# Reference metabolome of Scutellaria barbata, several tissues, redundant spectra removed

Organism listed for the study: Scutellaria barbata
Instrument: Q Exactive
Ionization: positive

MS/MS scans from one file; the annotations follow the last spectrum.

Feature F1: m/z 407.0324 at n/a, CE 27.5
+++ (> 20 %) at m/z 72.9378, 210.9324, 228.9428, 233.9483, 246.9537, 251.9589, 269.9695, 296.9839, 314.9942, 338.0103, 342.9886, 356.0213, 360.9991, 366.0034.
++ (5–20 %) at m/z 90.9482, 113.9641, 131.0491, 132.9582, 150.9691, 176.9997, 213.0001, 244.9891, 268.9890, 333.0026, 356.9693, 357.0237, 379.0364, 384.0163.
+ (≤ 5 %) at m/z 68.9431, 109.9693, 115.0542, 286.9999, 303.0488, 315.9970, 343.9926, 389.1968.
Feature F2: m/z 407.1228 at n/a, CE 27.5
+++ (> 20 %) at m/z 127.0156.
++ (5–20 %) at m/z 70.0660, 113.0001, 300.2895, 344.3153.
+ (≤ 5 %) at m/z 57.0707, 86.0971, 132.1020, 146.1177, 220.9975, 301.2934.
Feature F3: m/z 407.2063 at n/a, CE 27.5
+++ (> 20 %) at m/z 389.1956 [C22H29O6+ (loss of H2O)].
++ (5–20 %) at m/z 179.0337 [C9H7O4+], 193.0496 [C10H9O4+], 342.9892, 361.0008, 390.1997.
+ (≤ 5 %) at m/z 131.0491, 177.0547, 205.0498, 217.0867, 225.0910, 233.0809 [C13H13O4+], 243.1022, 329.1746, 356.9683, 361.1630, 366.0067, 407.2083 [C22H31O7+ (precursor)].
Feature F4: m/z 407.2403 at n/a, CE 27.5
+++ (> 20 %) at m/z 407.2402 [C21H36NaO6+ (precursor)].
+ (≤ 5 %) at m/z 55.0550 [C4H7+], 67.0550 [C5H7+], 69.0341 [C4H5O+], 81.0344 [C5H5O+], 81.0704 [C6H9+], 83.0498 [C5H7O+], 91.0548 [C7H7+], 95.0496 [C6H7O+], 95.0861 [C7H11+], 105.0702 [C8H9+], 106.0292, 107.0856 [C8H11+], 111.0443 [C6H7O2+], 119.0855 [C9H11+], 124.0392, 129.0697 [C10H9+], 131.0854 [C10H11+], 143.0856 [C11H11+], 145.1008 [C11H13+], 155.0858 [C12H11+], 157.1016 [C12H13+], 159.0795, 159.1170 [C12H15+], 169.0466 [C6H10NaO4+], 169.1017 [C13H13+], 171.1170 [C13H15+], 173.1328 [C13H17+], 201.1282 [C14H17O+], 219.1390 [C14H19O2+], 287.0187, 337.1632 [C16H26NaO6+ (loss of C5H10)].
Feature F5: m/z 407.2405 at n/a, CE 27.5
+++ (> 20 %) at m/z 407.2405 [C21H36NaO6+ (precursor)].
+ (≤ 5 %) at m/z 55.0551 [C4H7+], 67.0551 [C5H7+], 69.0343 [C4H5O+], 70.0405, 79.0551 [C6H7+], 81.0706 [C6H9+], 83.0497 [C5H7O+], 91.0547 [C7H7+], 93.0705 [C7H9+], 95.0495 [C6H7O+], 95.0861 [C7H11+], 105.0703 [C8H9+], 106.0292, 107.0861 [C8H11+], 109.0652 [C7H9O+], 111.0443 [C6H7O2+], 119.0858 [C9H11+], 124.0395, 128.0625 [C10H8+•], 129.0548 [C6H9O3+], 131.0859 [C10H11+], 143.0858 [C11H11+], 145.1013 [C11H13+], 155.0856 [C12H11+], 157.1009 [C12H13+], 159.0807 [C11H11O+], 159.1166 [C12H15+], 167.0852 [C13H11+], 169.1003, 171.1178 [C13H15+], 173.1331 [C13H17+], 189.1272 [C13H17O+], 209.1314, 219.1373 [C14H19O2+], 248.7253.
Feature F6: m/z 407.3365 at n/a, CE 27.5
+++ (> 20 %) at m/z 57.0707 [C4H9+], 71.0862 [C5H11+], 89.0602, 133.0859.
++ (5–20 %) at m/z 73.0655 [C4H9O+], 85.1017 [C6H13+], 177.1121, 239.1487 [C10H23O6+].
+ (≤ 5 %) at m/z 55.0550, 69.0706 [C5H9+], 83.0861 [C6H11+], 87.0444 [C4H7O2+], 97.1015 [C7H13+], 99.1173 [C7H15+], 107.0705, 113.1327 [C8H17+], 151.0963 [C6H15O4+], 195.1227 [C8H19O5+].
Feature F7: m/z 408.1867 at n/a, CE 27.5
+++ (> 20 %) at m/z 105.0703 [C8H9+], 120.0811, 123.0806 [C8H11O+], 133.0648 [C9H9O+], 151.0754 [C9H11O2+].
++ (5–20 %) at m/z 55.0550 [C4H7+], 81.0342 [C5H5O+], 83.0863 [C6H11+], 86.0971, 95.0860 [C7H11+], 162.0219, 169.0858 [C9H13O3+], 186.0531, 233.1646, 329.1008.
+ (≤ 5 %) at m/z 67.0550 [C5H7+], 79.0549 [C6H7+], 81.0705, 84.0452, 84.0816, 85.0292, 91.0547, 93.0705 [C7H9+], 97.0288, 107.0495, 109.0650 [C7H9O+], 116.0170, 137.0599 [C8H9O2+], 144.0118, 148.0607, 159.0830, 211.1327 [C12H19O3+], 222.0393, 262.1104, 365.1200, 377.1332.
Feature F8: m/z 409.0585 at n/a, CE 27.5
+++ (> 20 %) at m/z 299.0548 [C16H11O6+], 329.1016 [C18H17O6+ (loss of SO3)].
++ (5–20 %) at m/z 153.0182 [C7H5O4+], 181.0129 [C8H5O5+], 199.0236 [C8H7O6+], 271.0599 [C15H11O5+], 314.0781 [C17H14O6+•], 330.1051, 409.0585 [C18H17O9S+ (precursor)].
+ (≤ 5 %) at m/z 121.0287, 195.0286, 285.0752, 300.0584, 301.1060, 313.0697.
Feature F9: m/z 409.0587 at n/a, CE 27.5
+++ (> 20 %) at m/z 299.0550 [C16H11O6+], 329.1017 [C18H17O6+ (loss of SO3)].
++ (5–20 %) at m/z 153.0182 [C7H5O4+], 181.0131 [C8H5O5+], 199.0238 [C8H7O6+], 271.0600 [C15H11O5+], 314.0782 [C17H14O6+•], 330.1053, 409.0586 [C18H17O9S+ (precursor)].
+ (≤ 5 %) at m/z 121.0286, 195.0287, 300.0583, 301.1069 [C17H17O5+], 313.0704 [C17H13O6+ (loss of CH4O3S)].
Feature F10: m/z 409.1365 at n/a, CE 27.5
+++ (> 20 %) at m/z 116.0497 [C8H6N+], 145.0258 [C7H4F3+], 186.0524 [C9H7F3N+], 206.0810 [C11H12NO3+].
++ (5–20 %) at m/z 91.0548, 117.0577, 131.0730 [C9H9N+•], 132.0444 [C8H6NO+], 132.0809 [C9H10N+], 146.0599 [C9H8NO+], 173.0321 [C7H4F3N2+].
+ (≤ 5 %) at m/z 89.0390, 105.0703, 118.0653 [C8H8N+], 130.0651 [C9H8N+], 134.0600 [C8H8NO+], 147.0681, 161.0470, 163.0366, 187.0558.
Feature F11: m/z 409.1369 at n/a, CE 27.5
+++ (> 20 %) at m/z 116.0497 [C8H6N+], 131.0730 [C9H9N+•], 132.0809 [C9H10N+], 134.0600, 146.0600 [C9H8NO+], 186.0524 [C9H7F3N+], 206.0811 [C11H12NO3+].
++ (5–20 %) at m/z 89.0391, 91.0547, 105.0702, 117.0577, 118.0654 [C8H8N+], 119.0492 [C8H7O+], 130.0653 [C9H8N+], 132.0444, 145.0260 [C7H4F3+], 147.0681, 161.0470.
+ (≤ 5 %) at m/z 90.0469, 103.0546, 157.0762, 162.0916 [C10H12NO+], 175.0628, 178.0866 [C10H12NO2+], 207.0845, 232.0595.
Feature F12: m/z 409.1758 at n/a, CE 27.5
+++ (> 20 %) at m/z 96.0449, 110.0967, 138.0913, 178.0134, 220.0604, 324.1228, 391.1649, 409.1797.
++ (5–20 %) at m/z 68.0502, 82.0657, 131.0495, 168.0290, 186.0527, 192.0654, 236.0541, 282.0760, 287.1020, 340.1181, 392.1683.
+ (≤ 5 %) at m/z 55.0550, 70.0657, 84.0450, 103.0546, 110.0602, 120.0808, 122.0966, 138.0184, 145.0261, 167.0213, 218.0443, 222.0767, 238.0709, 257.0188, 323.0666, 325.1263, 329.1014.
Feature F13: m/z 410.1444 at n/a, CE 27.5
+++ (> 20 %) at m/z 85.0290 [C4H5O2+], 143.0729 [C10H9N+•], 144.0807 [C10H10N+], 156.0808 [C11H10N+], 158.0963 [C11H12N+], 168.0807 [C12H10N+], 184.0756 [C12H10NO+], 186.0913 [C12H12NO+], 204.1019 [C12H14NO2+], 374.1229 [C19H20NO7+ (loss of 2 H2O)], 392.1337 [C19H22NO8+ (loss of H2O)].
++ (5–20 %) at m/z 69.0342 [C4H5O+], 81.0341 [C5H5O+], 87.0083 [C3H3O3+], 97.0289 [C5H5O2+], 105.0186 [C3H5O4+], 109.0287 [C6H5O2+], 127.0391 [C6H7O3+], 129.0696 [C10H9+], 130.0652 [C9H8N+], 132.0808 [C9H10N+], 157.0884, 159.0286 [C6H7O5+], 160.0757 [C10H10NO+], 162.0914 [C10H12NO+], 167.0726, 174.0914 [C11H12NO+], 182.0966 [C13H12N+], 224.1062, 252.1015 [C16H14NO2+], 270.1119 [C16H16NO3+], 330.1327, 356.1133 [C19H18NO6+ (loss of 3 H2O)].
+ (≤ 5 %) at m/z 55.0187 [C3H3O+], 99.0447 [C5H7O2+], 170.0967 [C12H12N+].
Feature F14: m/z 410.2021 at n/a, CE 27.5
+++ (> 20 %) at m/z 69.0342 [C4H5O+], 71.0498 [C4H7O+], 81.0341 [C5H5O+], 85.0290 [C4H5O2+], 87.0083 [C3H3O3+], 97.0289 [C5H5O2+], 105.0185 [C3H5O4+], 127.0391 [C6H7O3+], 135.1169 [C10H15+], 145.0499 [C6H9O4+], 153.1274 [C10H17O+], 213.1487 [C12H21O3+], 231.1597 [C12H23O4+].
++ (5–20 %) at m/z 53.0393 [C4H5+], 55.0186 [C3H3O+], 57.0341 [C3H5O+], 61.0291 [C2H5O2+], 67.0549 [C5H7+], 73.0290 [C3H5O2+], 79.0547 [C6H7+], 81.0704 [C6H9+], 87.0446 [C4H7O2+], 93.0700 [C7H9+], 95.0495 [C6H7O+], 95.0860 [C7H11+], 99.0445 [C5H7O2+], 107.0857 [C8H11+], 109.0287 [C6H5O2+], 109.1014 [C8H13+], 144.0808, 159.0285 [C6H7O5+], 163.0388 [C9H7O3+], 195.1381 [C12H19O2+], 231.0513, 339.1405, 393.0927.
Feature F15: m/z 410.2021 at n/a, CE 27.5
+++ (> 20 %) at m/z 71.0863 [C5H11+], 99.0809 [C6H11O+], 127.1119 [C8H15O+], 145.1223 [C8H17O2+].
++ (5–20 %) at m/z 69.0343 [C4H5O+], 85.0290 [C4H5O2+], 97.0289 [C5H5O2+], 120.0811, 127.0391 [C6H7O3+].
+ (≤ 5 %) at m/z 81.0340 [C5H5O+], 81.0705, 87.0083 [C3H3O3+], 99.0445, 109.0286, 109.1015, 127.0153, 145.0497, 146.1257.
Feature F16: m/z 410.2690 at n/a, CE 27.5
+++ (> 20 %) at m/z 124.0394 [C6H6NO2+].
++ (5–20 %) at m/z 95.0860 [C7H11+], 105.0702 [C8H9+], 119.0858 [C9H11+], 189.1637 [C14H21+], 269.2260 [C20H29+], 283.0460.
+ (≤ 5 %) at m/z 55.0551, 57.0707, 67.0549, 69.0706, 79.0549, 80.0501 [C5H6N+], 81.0706, 93.0703, 96.0448, 107.0860 [C8H11+], 121.1014, 132.0083, 133.1015, 143.0857, 144.9781, 145.1010, 147.1169 [C11H15+], 157.1015, 159.1167, 161.9696, 173.1326, 185.1318, 187.1478, 199.1478, 203.1799, 213.0403, 213.1636, 227.0194, 392.2598.
Feature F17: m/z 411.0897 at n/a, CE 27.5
+++ (> 20 %) at m/z 367.0997 [C15H20NaO9+ (loss of CO2)], 411.0892 [C16H20NaO11+ (precursor)].
++ (5–20 %) at m/z 325.0891 [C13H18NaO8+ (loss of C3H2O3)].
+ (≤ 5 %) at m/z 84.0815, 86.0970, 120.0809, 162.0292, 167.0307, 173.9095, 227.0532 [C8H12NaO6+], 235.0493, 239.1134, 271.0429 [C9H12NaO8+], 349.0869, 352.1994, 368.1026.
Feature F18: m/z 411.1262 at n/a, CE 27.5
+++ (> 20 %) at m/z 367.1001 [C15H20NaO9+ (loss of C2H4O)], 411.1263 [C17H24NaO10+ (precursor)].
++ (5–20 %) at m/z 189.0515 [C9H10NaO3+], 249.0731 [C11H14NaO5+], 325.0887 [C13H18NaO8+ (loss of C4H6O2)].
+ (≤ 5 %) at m/z 69.0698, 157.0772, 162.0295, 170.0503, 185.0421 [C6H10NaO5+], 227.0517, 239.1141, 248.0659, 271.0426 [C9H12NaO8+], 311.7168, 352.1985, 368.1032.

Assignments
F1 (407.0324): No confident match or formula.
F2 (407.1228): Unknown.
F3 (407.2063): C22H31O7+; most likely C22H30O7 as [M+H]+. No structure assigned.
F4 (407.2403): C21H36NaO6+; most likely C21H36O6 as [M+Na]+. No structure assigned.
F5 (407.2405): C21H36NaO6+; most likely C21H36O6 as [M+Na]+. No structure assigned.
F6 (407.3365): Neutral formula C22H46O6 ([M+H]+); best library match Laureth-5, SMILES CCCCCCCCCCCCOCCOCCOCCOCCOCCO. Branching and double-bond position are not determined by this spectrum.
F7 (408.1867): Composition C17H30NO10+; not identified further.
F8 (409.0585): C18H17O9S+; most likely C18H16O9S as [M+H]+. No structure assigned.
Chance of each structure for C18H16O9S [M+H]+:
- 0.09 COc1cc(OC)c2c(=O)cc(-c3ccccc3OS(=O)(=O)O)oc2c1OC (in silico)
- 0.03 COc1cc2oc(-c3ccccc3OS(=O)(=O)O)cc(=O)c2c(OC)c1OC (in silico)
- 0.88 other
F9 (409.0587): C18H17O9S+; most likely C18H16O9S as [M+H]+. No structure assigned.
Chance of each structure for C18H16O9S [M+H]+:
- 0.09 COc1cc(OC)c2c(=O)cc(-c3ccccc3OS(=O)(=O)O)oc2c1OC (in silico)
- 0.03 COc1cc2oc(-c3ccccc3OS(=O)(=O)O)cc(=O)c2c(OC)c1OC (in silico)
- 0.88 other
F10 (409.1365): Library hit: Trifloxystrobin; C20H19F3N2O4; [M+H]+; CON=C(C(=O)OC)c1ccccc1CON=C(C)c1cccc(C(F)(F)F)c1.
F11 (409.1369): Trifloxystrobin, C20H19F3N2O4, [M+H]+, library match (level 2). SMILES CON=C(C(=O)OC)c1ccccc1CON=C(C)c1cccc(C(F)(F)F)c1
F12 (409.1758): No confident match or formula.
F13 (410.1444): Composition C19H24NO9+; not identified further.
F14 (410.2021): C17H32NO10+; most likely C17H28O10 as [M+NH4]+. No structure assigned.
F15 (410.2021): C17H32NO10+; most likely C17H28O10 as [M+NH4]+. No structure assigned. Likely class: Saccharolipids.
Chance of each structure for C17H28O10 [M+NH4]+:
- 0.21 CCCCCC(=O)CCOC1OC(COC(=O)CC(=O)O)C(O)C(O)C1O (in silico)
- 0.79 other
F16 (410.2690): C26H36NO3+; most likely C26H35NO3 as [M+H]+. No structure assigned.
Chance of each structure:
- 0.14 CC12CCC3C(CCC4CC(OC(=O)c5cccnc5)CCC43C)C1CCCC2=O as [M+H]+
- 0.04 CC(=O)ON=C(C)C12CC1CC1C3CC=C4CC(OC(C)=O)CCC4(C)C3CCC12C as [M+H-H2O]+
- 0.82 other
F17 (411.0897): C16H20NaO11+; most likely C16H20O11 as [M+Na]+. No structure assigned. Likely class: Organooxygen compounds.
Chance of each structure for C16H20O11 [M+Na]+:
- 0.06 COc1cc(OC2OC(COC(=O)CC(=O)O)C(O)C(O)C2O)ccc1O (in silico)
- 0.04 COc1cc(O)ccc1OC1OC(COC(=O)CC(=O)O)C(O)C(O)C1O (in silico)
- 0.90 other
F18 (411.1262): C17H24NaO10+; most likely C17H24O10 as [M+Na]+. No structure assigned.
Chance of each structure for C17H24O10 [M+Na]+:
- 0.06 Epivogeloside, C=CC1C(OC2OC(CO)C(O)C(O)C2O)OC=C2C(=O)OC(OC)CC21
- 0.05 Verbenalin, COC(=O)C1=COC(OC2OC(CO)C(O)C(O)C2O)C2C(C)CC(=O)C12
- 0.04 Geniposide, COC(=O)C1=COC(OC2OC(CO)C(O)C(O)C2O)C2C(CO)=CCC12
- 0.03 COC(=O)C1=COC(OC2OC(CO)C(O)C(O)C2O)C2C(OC)=CCC12
- 0.82 other
